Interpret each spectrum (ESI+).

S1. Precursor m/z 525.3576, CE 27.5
55.055 | 16.6 C4H7+; 67.055 | 24.1 C5H7+; 69.071 | 11.0 C5H9+; 79.055 | 21.1 C6H7+; 81.070 | 22.1 C6H9+; 91.055 | 15.4 C7H7+;
93.070 | 12.3 C7H9+; 95.086 | 17.0 C7H11+; 105.070 | 14.9 C8H9+; 117.070 | 10.1 C9H9+; 119.086 | 14.0 C9H11+; 129.070 | 12.1 C10H9+;
131.085 | 13.0 C10H11+; 143.085 | 17.5 C11H11+; 145.101 | 13.4 C11H13+; 155.085 | 17.4 C12H11+; 157.101 | 15.7 C12H13+; 169.101 | 17.6 C13H13+;
171.117 | 12.7 C13H15+; 181.101 | 13.8 C14H13+; 183.117 | 16.9 C14H15+; 195.117 | 15.7 C15H15+; 197.132 | 12.3 C15H17+; 209.132 | 10.3 C16H17+;
433.310 | 23.6 C30H41O2+ (loss of C3H8O3); 451.320 | 12.4 C30H43O3+ (loss of C3H6O2); 507.348 | 12.1 C33H47O4+ (loss of H2O); 525.357 | 100.0 precursor
Interpretation: Ion formula C33H49O5+; adduct and structure open.

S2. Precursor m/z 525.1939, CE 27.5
137.060 | 0.6 C8H9O2+; 153.019 | 1.2 C7H5O4+; 163.076 | 0.5 C10H11O2+; 177.091 | 0.5 C11H13O2+; 241.104 | 0.7 C10H18NaO5+; 355.064 | 0.7 C13H16NaO10+;
525.194 | 100.0 precursor
Interpretation: C23H34NaO12+; most likely C23H34O12 as [M+Na]+. No structure assigned.

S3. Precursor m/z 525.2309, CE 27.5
71.050 | 2.7 C4H7O+; 81.070 | 2.4 C6H9+; 91.055 | 1.9; 93.070 | 4.1 C7H9+; 105.070 | 2.0; 107.086 | 2.1;
119.086 | 2.9 C9H11+; 122.097 | 3.1; 137.060 | 2.0; 153.018 | 9.3 C7H5O4+; 167.070 | 2.3 C9H11O3+; 243.048 | 2.4 C8H12NaO7+;
245.063 | 1.9; 259.167 | 4.1 C15H24NaO2+; 271.043 | 2.0; 277.178 | 3.3 C15H26NaO3+; 287.037 | 6.4 C9H12NaO9+; 289.053 | 12.8 C9H14NaO9+;
421.220 | 2.6 C21H34NaO7+; 437.178 | 11.1 C20H30NaO9+ (loss of C4H8O2); 439.230 | 3.1 C21H36NaO8+ (loss of C3H2O3); 445.220 | 2.8 C23H34NaO7+ (loss of CH4O4); 463.230 | 14.3 C23H36NaO8+ (loss of CH2O3); 481.240 | 25.5 C23H38NaO9+ (loss of CO2);
489.209 | 19.5; 507.220 | 55.0 C24H36NaO10+ (loss of H2O); 508.223 | 3.3; 525.231 | 100.0 precursor
Interpretation: C24H38NaO11+; most likely C24H38O11 as [M+Na]+. No structure assigned.

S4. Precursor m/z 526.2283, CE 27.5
73.029 | 8.0; 79.055 | 9.2 C6H7+; 85.029 | 7.6 C4H5O2+; 91.055 | 30.9 C7H7+; 93.070 | 13.7 C7H9+; 95.049 | 7.8 C6H7O+;
103.055 | 42.1 C8H7+; 105.070 | 14.8 C8H9+; 107.049 | 8.3 C7H7O+; 111.081 | 8.2; 119.049 | 36.5 C8H7O+; 121.101 | 12.8;
131.049 | 45.9 C9H7O+; 133.065 | 10.9 C9H9O+; 137.060 | 100.0 C8H9O2+; 147.044 | 14.8 C9H7O2+; 149.060 | 8.7 C9H9O2+; 151.075 | 19.8 C9H11O2+;
153.018 | 9.7; 161.060 | 39.6 C10H9O2+; 163.075 | 64.7 C10H11O2+; 175.075 | 25.1 C11H11O2+; 179.071 | 19.0; 187.075 | 9.3 C12H11O2+;
207.101 | 12.1; 293.138 | 8.8; 309.112 | 14.5; 311.127 | 13.2
Interpretation: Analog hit: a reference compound | COc1ccc(C(OC2OC(CO)C(O)C(O)C2O)C(CO)Oc2ccc(C=CCO)cc2OC)cc1O | [M+NH4]+ | delta -30.0106 | -CH2O. Likely C25H32O11, observed as [M+NH4]+. Treat the relationship as a lead only. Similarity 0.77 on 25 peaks.

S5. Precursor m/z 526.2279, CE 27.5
57.034 | 9.4 C3H5O+; 69.034 | 3.9; 73.029 | 15.9 C3H5O2+; 91.055 | 10.0 C7H7+; 100.112 | 9.9; 103.055 | 22.3 C8H7+;
105.070 | 4.6 C8H9+; 107.050 | 5.3 C7H7O+; 119.049 | 11.6 C8H7O+; 123.081 | 4.8 C8H11O+; 131.049 | 85.0 C9H7O+; 137.060 | 17.0 C8H9O2+;
147.044 | 10.0 C9H7O2+; 149.060 | 6.1 C9H9O2+; 151.075 | 15.7 C9H11O2+; 153.055 | 4.1 C8H9O3+; 161.060 | 4.2 C10H9O2+; 162.067 | 8.6;
163.075 | 100.0 C10H11O2+; 165.055 | 4.6 C9H9O3+; 179.070 | 34.1 C10H11O3+; 181.086 | 6.0 C10H13O3+; 182.154 | 5.6 C11H20NO+; 197.081 | 24.9 C10H13O4+;
210.149 | 9.9 C12H20NO2+; 327.122 | 27.6; 359.149 | 18.4 C20H23O6+; 377.160 | 6.9 C20H25O7+
Interpretation: C25H36NO11+; most likely C25H32O11 as [M+NH4]+. No structure assigned.

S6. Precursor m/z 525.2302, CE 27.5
62.987 | 0.5; 71.050 | 1.5 C4H7O+; 81.071 | 0.6; 93.070 | 0.6; 95.086 | 1.3 C7H11+; 107.086 | 0.6;
169.047 | 1.7 C6H10NaO4+; 177.089 | 0.9; 185.042 | 0.6; 203.053 | 1.4 C6H12NaO6+; 227.053 | 1.1 C8H12NaO6+; 245.063 | 6.3 C8H14NaO7+;
259.166 | 4.6 C15H24NaO2+; 277.177 | 7.7 C15H26NaO3+; 289.052 | 4.9 C9H14NaO9+; 305.172 | 0.7; 369.189 | 2.1 C17H30NaO7+; 411.198 | 3.0;
421.219 | 3.1 C21H34NaO7+; 439.230 | 8.1 C21H36NaO8+ (loss of C3H2O3); 455.188 | 0.8; 463.230 | 3.8 C23H36NaO8+ (loss of CH2O3); 481.240 | 24.5 C23H38NaO9+ (loss of CO2); 482.246 | 1.2;
489.208 | 0.6; 507.220 | 5.7 C24H36NaO10+ (loss of H2O); 508.222 | 0.6; 525.230 | 100.0 precursor
Interpretation: C24H38NaO11+; most likely C24H38O11 as [M+Na]+. No structure assigned.

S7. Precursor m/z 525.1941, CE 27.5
100.113 | 1.0; 107.050 | 0.5 C7H7O+; 135.078 | 0.5 C7H12NaO+; 137.060 | 1.1 C8H9O2+; 153.018 | 1.6 C7H5O4+; 161.059 | 0.5 C10H9O2+;
163.076 | 0.7 C10H11O2+; 177.092 | 0.6 C11H13O2+; 193.086 | 0.5 C11H13O3+; 241.105 | 0.6 C10H18NaO5+; 355.064 | 0.7 C13H16NaO10+; 525.194 | 100.0 precursor
Interpretation: C23H34NaO12+; most likely C23H34O12 as [M+Na]+. No structure assigned.

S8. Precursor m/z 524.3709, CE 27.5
57.071 | 2.8; 60.082 | 17.9 C3H10N+; 71.074 | 7.5; 86.097 | 50.9 C5H12N+; 98.985 | 4.2 H4O4P+; 104.107 | 99.3 C5H14NO+;
125.000 | 30.2 C2H6O4P+; 184.073 | 100.0 C5H15NO4P+; 506.360 | 9.0 C26H53NO6P+ (loss of H2O); 524.370 | 25.7 precursor
Interpretation: lysophosphatidylcholine; LPC 18:0; C26H54NO7P; [M+H]+.

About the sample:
Organism listed for the study: Stachyurus yunnanensis
Acquired on: Q Exactive
Title: Reference metabolome of Stachyurus yunnanensis, several tissues, redundant spectra removed
